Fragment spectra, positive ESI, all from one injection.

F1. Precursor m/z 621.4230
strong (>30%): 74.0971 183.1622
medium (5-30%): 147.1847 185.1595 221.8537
Not annotated. RT 7.3 min.

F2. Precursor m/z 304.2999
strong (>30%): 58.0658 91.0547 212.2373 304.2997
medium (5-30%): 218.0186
Benzododecinium, CCCCCCCCCCCC[N+](C)(C)Cc1ccccc1 or a close isomer (C21H38N, [M]+). Likely class: Benzene and substituted derivatives. Confidence 0.97. RT 9.1 min.
Candidates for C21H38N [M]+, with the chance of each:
  Benzododecinium, CCCCCCCCCCCC[N+](C)(C)Cc1ccccc1 (97%)
  other (3%)
Annotated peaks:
  m/z 304.2997 precursor
  m/z 212.2373 C14H30N+
  m/z 91.0547 C7H7+
  m/z 58.0658 C3H8N+

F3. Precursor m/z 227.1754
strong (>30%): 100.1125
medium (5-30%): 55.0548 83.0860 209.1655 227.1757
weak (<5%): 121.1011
The ion is C12H23N2O2+. Confidence 1.00. RT 9.0 min.
Annotated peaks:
  m/z 227.1757 precursor
  m/z 209.1655 C12H21N2O+
  m/z 121.1011 C9H13+
  m/z 100.1125 C6H14N+
  m/z 83.0860 C6H11+
  m/z 55.0548 C4H7+

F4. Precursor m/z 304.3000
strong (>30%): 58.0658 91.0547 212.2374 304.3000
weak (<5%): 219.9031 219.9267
Benzododecinium, CCCCCCCCCCCC[N+](C)(C)Cc1ccccc1 or a close isomer (C21H38N, [M]+). Likely class: Benzene and substituted derivatives. Confidence 0.97. RT 9.3 min.
Candidates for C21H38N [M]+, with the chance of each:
  Benzododecinium, CCCCCCCCCCCC[N+](C)(C)Cc1ccccc1 (97%)
  other (3%)
Annotated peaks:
  m/z 304.3000 precursor
  m/z 212.2374 C14H30N+
  m/z 91.0547 C7H7+
  m/z 58.0658 C3H8N+

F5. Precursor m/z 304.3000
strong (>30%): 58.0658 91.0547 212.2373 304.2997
Benzododecinium, CCCCCCCCCCCC[N+](C)(C)Cc1ccccc1 or a close isomer (C21H38N, [M]+). Likely class: Benzene and substituted derivatives. Confidence 0.97. RT 8.9 min.
Candidates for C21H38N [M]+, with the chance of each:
  Benzododecinium, CCCCCCCCCCCC[N+](C)(C)Cc1ccccc1 (97%)
  other (3%)
Annotated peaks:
  m/z 304.2997 precursor
  m/z 212.2373 C14H30N+
  m/z 91.0547 C7H7+
  m/z 58.0658 C3H8N+

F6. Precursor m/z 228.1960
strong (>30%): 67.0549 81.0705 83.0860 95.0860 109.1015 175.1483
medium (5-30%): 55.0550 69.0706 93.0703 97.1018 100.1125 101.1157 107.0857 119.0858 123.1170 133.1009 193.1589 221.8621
The ion is C13H26NO2+. Confidence 1.00. RT 7.3 min.
Annotated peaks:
  m/z 193.1589 C13H21O+
  m/z 175.1483 C13H19+
  m/z 133.1009 C10H13+
  m/z 123.1170 C9H15+
  m/z 119.0858 C9H11+
  m/z 109.1015 C8H13+
  m/z 107.0857 C8H11+
  m/z 100.1125 C6H14N+
  m/z 97.1018 C7H13+
  m/z 95.0860 C7H11+
  m/z 93.0703 C7H9+
  m/z 83.0860 C6H11+
  m/z 81.0705 C6H9+
  m/z 69.0706 C5H9+
  m/z 67.0549 C5H7+
  m/z 55.0550 C4H7+

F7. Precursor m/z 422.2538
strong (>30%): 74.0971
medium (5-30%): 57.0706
The ion is C23H36NO6+. Confidence 0.92. RT 6.5 min.
Annotated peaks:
  m/z 74.0971 C4H12N+
  m/z 57.0706 C4H9+

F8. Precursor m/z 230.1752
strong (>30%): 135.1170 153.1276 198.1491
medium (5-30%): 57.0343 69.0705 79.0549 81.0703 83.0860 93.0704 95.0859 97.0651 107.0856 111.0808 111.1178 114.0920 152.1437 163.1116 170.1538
C12H24NO3+; most likely C12H23NO3 as [M+H]+. No structure assigned. Likely class: Fatty Acyls. Confidence 0.98. RT 6.8 min.
Annotated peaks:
  m/z 198.1491 C11H20NO2+
  m/z 170.1538 C10H20NO+
  m/z 163.1116 C11H15O+
  m/z 153.1276 C10H17O+
  m/z 152.1437 C10H18N+
  m/z 135.1170 C10H15+
  m/z 114.0920 C6H12NO+
  m/z 111.1178 C8H15+
  m/z 111.0808 C7H11O+
  m/z 107.0856 C8H11+
  m/z 97.0651 C6H9O+
  m/z 95.0859 C7H11+
  m/z 93.0704 C7H9+
  m/z 83.0860 C6H11+
  m/z 81.0703 C6H9+
  m/z 79.0549 C6H7+
  m/z 69.0705 C5H9+
  m/z 57.0343 C3H5O+

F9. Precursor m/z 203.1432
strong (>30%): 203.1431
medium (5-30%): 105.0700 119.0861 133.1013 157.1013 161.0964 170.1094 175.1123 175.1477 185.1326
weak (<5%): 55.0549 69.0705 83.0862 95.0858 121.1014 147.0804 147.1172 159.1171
The ion is C14H19O+. Confidence 1.00. RT 9.4 min.
Annotated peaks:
  m/z 203.1431 precursor
  m/z 185.1326 C14H17+
  m/z 175.1477 C13H19+
  m/z 175.1123 C12H15O+
  m/z 170.1094 C13H14+•
  m/z 161.0964 C11H13O+
  m/z 159.1171 C12H15+
  m/z 157.1013 C12H13+
  m/z 147.1172 C11H15+
  m/z 147.0804 C10H11O+
  m/z 133.1013 C10H13+
  m/z 121.1014 C9H13+
  m/z 119.0861 C9H11+
  m/z 105.0700 C8H9+
  m/z 95.0858 C7H11+
  m/z 83.0862 C6H11+
  m/z 69.0705 C5H9+
  m/z 55.0549 C4H7+

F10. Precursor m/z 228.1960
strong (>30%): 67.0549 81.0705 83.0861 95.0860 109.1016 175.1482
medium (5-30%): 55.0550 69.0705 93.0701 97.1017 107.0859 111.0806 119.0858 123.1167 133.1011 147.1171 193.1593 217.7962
The ion is C13H26NO2+. Confidence 0.99. RT 7.4 min.
Annotated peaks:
  m/z 193.1593 C13H21O+
  m/z 175.1482 C13H19+
  m/z 147.1171 C11H15+
  m/z 133.1011 C10H13+
  m/z 123.1167 C9H15+
  m/z 119.0858 C9H11+
  m/z 111.0806 C7H11O+
  m/z 109.1016 C8H13+
  m/z 107.0859 C8H11+
  m/z 97.1017 C7H13+
  m/z 95.0860 C7H11+
  m/z 93.0701 C7H9+
  m/z 83.0861 C6H11+
  m/z 81.0705 C6H9+
  m/z 69.0705 C5H9+
  m/z 67.0549 C5H7+
  m/z 55.0550 C4H7+

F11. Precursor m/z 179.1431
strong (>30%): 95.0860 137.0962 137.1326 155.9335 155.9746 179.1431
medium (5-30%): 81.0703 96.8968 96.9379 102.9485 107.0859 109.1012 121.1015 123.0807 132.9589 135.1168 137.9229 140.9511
The ion is C12H19O+. Confidence 1.00. RT 9.2 min.
Annotated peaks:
  m/z 179.1431 precursor
  m/z 137.1326 C10H17+
  m/z 137.0962 C9H13O+
  m/z 135.1168 C10H15+
  m/z 123.0807 C8H11O+
  m/z 121.1015 C9H13+
  m/z 109.1012 C8H13+
  m/z 107.0859 C8H11+
  m/z 95.0860 C7H11+
  m/z 81.0703 C6H9+

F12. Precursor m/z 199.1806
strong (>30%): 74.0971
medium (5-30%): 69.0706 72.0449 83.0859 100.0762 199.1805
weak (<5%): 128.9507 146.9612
C11H23N2O+; most likely C11H22N2O as [M+H]+. No structure assigned. Likely class: Organic carbonic acids and derivatives. Confidence 0.94. RT 9.6 min.
Candidates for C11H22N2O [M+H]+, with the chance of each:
  3-cyclohexyl-1,1-diethylurea, CCN(CC)C(=O)NC1CCCCC1 (20%)
  other (80%)
Annotated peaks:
  m/z 199.1805 precursor
  m/z 100.0762 C5H10NO+
  m/z 83.0859 C6H11+
  m/z 74.0971 C4H12N+
  m/z 72.0449 C3H6NO+
  m/z 69.0706 C5H9+

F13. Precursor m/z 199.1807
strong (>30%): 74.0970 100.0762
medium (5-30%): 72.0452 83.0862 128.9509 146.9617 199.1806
C11H23N2O+; most likely C11H22N2O as [M+H]+. No structure assigned. Likely class: Organic carbonic acids and derivatives. Confidence 0.96. RT 9.3 min.
Candidates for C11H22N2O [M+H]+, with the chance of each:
  3-cyclohexyl-1,1-diethylurea, CCN(CC)C(=O)NC1CCCCC1 (45%)
  other (55%)
Annotated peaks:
  m/z 199.1806 precursor
  m/z 100.0762 C5H10NO+
  m/z 83.0862 C6H11+
  m/z 74.0970 C4H12N+
  m/z 72.0452 C3H6NO+

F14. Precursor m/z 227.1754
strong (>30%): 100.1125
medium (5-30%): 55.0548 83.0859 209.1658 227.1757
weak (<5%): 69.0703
The ion is C12H23N2O2+. Confidence 1.00. RT 8.9 min.
Annotated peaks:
  m/z 227.1757 precursor
  m/z 209.1658 C12H21N2O+
  m/z 100.1125 C6H14N+
  m/z 83.0859 C6H11+
  m/z 69.0703 C5H9+
  m/z 55.0548 C4H7+

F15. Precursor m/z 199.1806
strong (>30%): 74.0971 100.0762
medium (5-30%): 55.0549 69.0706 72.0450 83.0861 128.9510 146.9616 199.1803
C11H23N2O+; most likely C11H22N2O as [M+H]+. No structure assigned. Confidence 0.93. RT 9.4 min.
Candidates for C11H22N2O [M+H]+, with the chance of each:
  3-cyclohexyl-1,1-diethylurea, CCN(CC)C(=O)NC1CCCCC1 (20%)
  other (80%)
Annotated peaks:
  m/z 199.1803 precursor
  m/z 100.0762 C5H10NO+
  m/z 83.0861 C6H11+
  m/z 74.0971 C4H12N+
  m/z 72.0450 C3H6NO+
  m/z 69.0706 C5H9+
  m/z 55.0549 C4H7+

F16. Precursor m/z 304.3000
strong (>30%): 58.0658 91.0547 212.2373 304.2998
Benzododecinium, CCCCCCCCCCCC[N+](C)(C)Cc1ccccc1 or a close isomer (C21H38N, [M]+). Confidence 0.97. RT 9.2 min.
Candidates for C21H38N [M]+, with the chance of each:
  Benzododecinium, CCCCCCCCCCCC[N+](C)(C)Cc1ccccc1 (97%)
  other (3%)
Annotated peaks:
  m/z 304.2998 precursor
  m/z 212.2373 C14H30N+
  m/z 91.0547 C7H7+
  m/z 58.0658 C3H8N+

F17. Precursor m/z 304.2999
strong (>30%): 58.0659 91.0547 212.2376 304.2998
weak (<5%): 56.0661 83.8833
Benzododecinium, CCCCCCCCCCCC[N+](C)(C)Cc1ccccc1 or a close isomer (C21H38N, [M]+). Likely class: Benzene and substituted derivatives. Confidence 0.97. RT 9.4 min.
Candidates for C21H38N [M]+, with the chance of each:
  Benzododecinium, CCCCCCCCCCCC[N+](C)(C)Cc1ccccc1 (97%)
  other (3%)
Annotated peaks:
  m/z 304.2998 precursor
  m/z 212.2376 C14H30N+
  m/z 91.0547 C7H7+
  m/z 58.0659 C3H8N+

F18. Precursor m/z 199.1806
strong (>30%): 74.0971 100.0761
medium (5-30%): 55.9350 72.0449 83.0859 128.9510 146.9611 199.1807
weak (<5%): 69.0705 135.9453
C11H23N2O+; most likely C11H22N2O as [M+H]+. No structure assigned. Confidence 0.96. RT 9.2 min.
Candidates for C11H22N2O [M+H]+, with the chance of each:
  3-cyclohexyl-1,1-diethylurea, CCN(CC)C(=O)NC1CCCCC1 (45%)
  other (55%)
Annotated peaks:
  m/z 199.1807 precursor
  m/z 100.0761 C5H10NO+
  m/z 83.0859 C6H11+
  m/z 74.0971 C4H12N+
  m/z 72.0449 C3H6NO+
  m/z 69.0705 C5H9+

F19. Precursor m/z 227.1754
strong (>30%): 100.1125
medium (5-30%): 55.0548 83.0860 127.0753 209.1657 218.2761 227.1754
The ion is C12H23N2O2+. Confidence 1.00. RT 8.8 min.
Annotated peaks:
  m/z 227.1754 precursor
  m/z 209.1657 C12H21N2O+
  m/z 127.0753 C7H11O2+
  m/z 100.1125 C6H14N+
  m/z 83.0860 C6H11+
  m/z 55.0548 C4H7+

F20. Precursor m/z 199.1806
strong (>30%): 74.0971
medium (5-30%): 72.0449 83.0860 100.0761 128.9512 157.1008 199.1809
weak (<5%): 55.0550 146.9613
C11H23N2O+; most likely C11H22N2O as [M+H]+. No structure assigned. Likely class: Organic carbonic acids and derivatives. Confidence 0.94. RT 9.5 min.
Candidates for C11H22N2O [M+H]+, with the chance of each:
  3-cyclohexyl-1,1-diethylurea, CCN(CC)C(=O)NC1CCCCC1 (20%)
  other (80%)
Annotated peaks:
  m/z 199.1809 precursor
  m/z 100.0761 C5H10NO+
  m/z 83.0860 C6H11+
  m/z 74.0971 C4H12N+
  m/z 72.0449 C3H6NO+
  m/z 55.0550 C4H7+

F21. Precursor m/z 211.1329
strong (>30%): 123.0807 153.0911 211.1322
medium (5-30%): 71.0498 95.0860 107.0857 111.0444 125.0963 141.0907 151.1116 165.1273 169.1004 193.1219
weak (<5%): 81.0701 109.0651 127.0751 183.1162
The ion is C12H19O3+. Confidence 1.00. RT 6.1 min.
Annotated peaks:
  m/z 211.1322 precursor
  m/z 193.1219 C12H17O2+
  m/z 165.1273 C11H17O+
  m/z 153.0911 C9H13O2+
  m/z 151.1116 C10H15O+
  m/z 141.0907 C8H13O2+
  m/z 127.0751 C7H11O2+
  m/z 125.0963 C8H13O+
  m/z 123.0807 C8H11O+
  m/z 111.0444 C6H7O2+
  m/z 109.0651 C7H9O+
  m/z 107.0857 C8H11+
  m/z 95.0860 C7H11+
  m/z 81.0701 C6H9+
  m/z 71.0498 C4H7O+

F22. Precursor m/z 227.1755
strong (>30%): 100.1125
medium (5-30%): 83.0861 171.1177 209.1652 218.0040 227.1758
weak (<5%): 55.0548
The ion is C12H23N2O2+. Confidence 1.00. RT 8.5 min.
Annotated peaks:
  m/z 227.1758 precursor
  m/z 209.1652 C12H21N2O+
  m/z 100.1125 C6H14N+
  m/z 83.0861 C6H11+
  m/z 55.0548 C4H7+

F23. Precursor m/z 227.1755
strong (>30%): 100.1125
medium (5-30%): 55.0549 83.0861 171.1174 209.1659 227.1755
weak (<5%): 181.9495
The ion is C12H23N2O2+. Confidence 1.00. RT 8.7 min.
Annotated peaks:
  m/z 227.1755 precursor
  m/z 209.1659 C12H21N2O+
  m/z 100.1125 C6H14N+
  m/z 83.0861 C6H11+
  m/z 55.0549 C4H7+

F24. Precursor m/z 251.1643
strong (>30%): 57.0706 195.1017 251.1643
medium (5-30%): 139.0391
Neutral formula C15H22O3 ([M+H]+); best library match 3,5-Di-Tert-Butyl-4-Hydroxybenzoic Acid, SMILES CC(C)(C)c1cc(C(=O)O)cc(C(C)(C)C)c1O. RT 9.4 min.
Annotated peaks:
  m/z 251.1643 precursor
  m/z 195.1017 C11H15O3+ (piece *c1cc(C(=O)O)cc(C(C)(C)C)c1O)
  m/z 139.0391 C7H7O3+
  m/z 57.0706 C4H9+ (piece *C(C)(C)C)

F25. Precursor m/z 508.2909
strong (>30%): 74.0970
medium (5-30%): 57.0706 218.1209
No annotation. RT 8.2 min.

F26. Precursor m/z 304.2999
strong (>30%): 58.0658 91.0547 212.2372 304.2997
Benzododecinium, CCCCCCCCCCCC[N+](C)(C)Cc1ccccc1 or a close isomer (C21H38N, [M]+). Likely class: Benzene and substituted derivatives. Confidence 0.97. RT 9.0 min.
Candidates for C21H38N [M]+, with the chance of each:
  Benzododecinium, CCCCCCCCCCCC[N+](C)(C)Cc1ccccc1 (97%)
  other (3%)
Annotated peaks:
  m/z 304.2997 precursor
  m/z 212.2372 C14H30N+
  m/z 91.0547 C7H7+
  m/z 58.0658 C3H8N+

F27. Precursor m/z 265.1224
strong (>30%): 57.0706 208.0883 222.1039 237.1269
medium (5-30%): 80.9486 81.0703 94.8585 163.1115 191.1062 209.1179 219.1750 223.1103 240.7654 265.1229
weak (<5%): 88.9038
The ion is C18H17O2+. Confidence 0.99. RT 9.3 min.
Annotated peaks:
  m/z 265.1229 precursor
  m/z 222.1039 C16H14O+•
  m/z 208.0883 C15H12O+•
  m/z 81.0703 C6H9+
  m/z 57.0706 C4H9+

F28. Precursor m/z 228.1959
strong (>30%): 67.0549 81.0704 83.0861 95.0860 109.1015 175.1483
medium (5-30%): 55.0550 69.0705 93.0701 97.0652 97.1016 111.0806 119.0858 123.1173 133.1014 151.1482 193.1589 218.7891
The ion is C13H26NO2+. Likely class: Fatty Acyls. Confidence 1.00. RT 7.6 min.
Annotated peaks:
  m/z 193.1589 C13H21O+
  m/z 175.1483 C13H19+
  m/z 151.1482 C11H19+
  m/z 133.1014 C10H13+
  m/z 123.1173 C9H15+
  m/z 119.0858 C9H11+
  m/z 111.0806 C7H11O+
  m/z 109.1015 C8H13+
  m/z 97.1016 C7H13+
  m/z 97.0652 C6H9O+
  m/z 95.0860 C7H11+
  m/z 93.0701 C7H9+
  m/z 83.0861 C6H11+
  m/z 81.0704 C6H9+
  m/z 69.0705 C5H9+
  m/z 67.0549 C5H7+
  m/z 55.0550 C4H7+

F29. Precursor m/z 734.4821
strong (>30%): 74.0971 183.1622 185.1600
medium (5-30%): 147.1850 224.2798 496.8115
Unassigned. RT 9.0 min.

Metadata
Source given for the study: environmental samples
MS platform: Q Exactive
Study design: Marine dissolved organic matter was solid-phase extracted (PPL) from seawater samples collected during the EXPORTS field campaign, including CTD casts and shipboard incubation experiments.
Depth: 95m
Setting: shipboard incubation experiment
Method: LC-MS/MS positive mode, Q Exactive
Time: start (T0)
Material: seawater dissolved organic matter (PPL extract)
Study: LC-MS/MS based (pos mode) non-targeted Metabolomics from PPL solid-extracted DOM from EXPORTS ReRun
Tags: dom, EXPORTS, Marine Metabolomics
MassIVE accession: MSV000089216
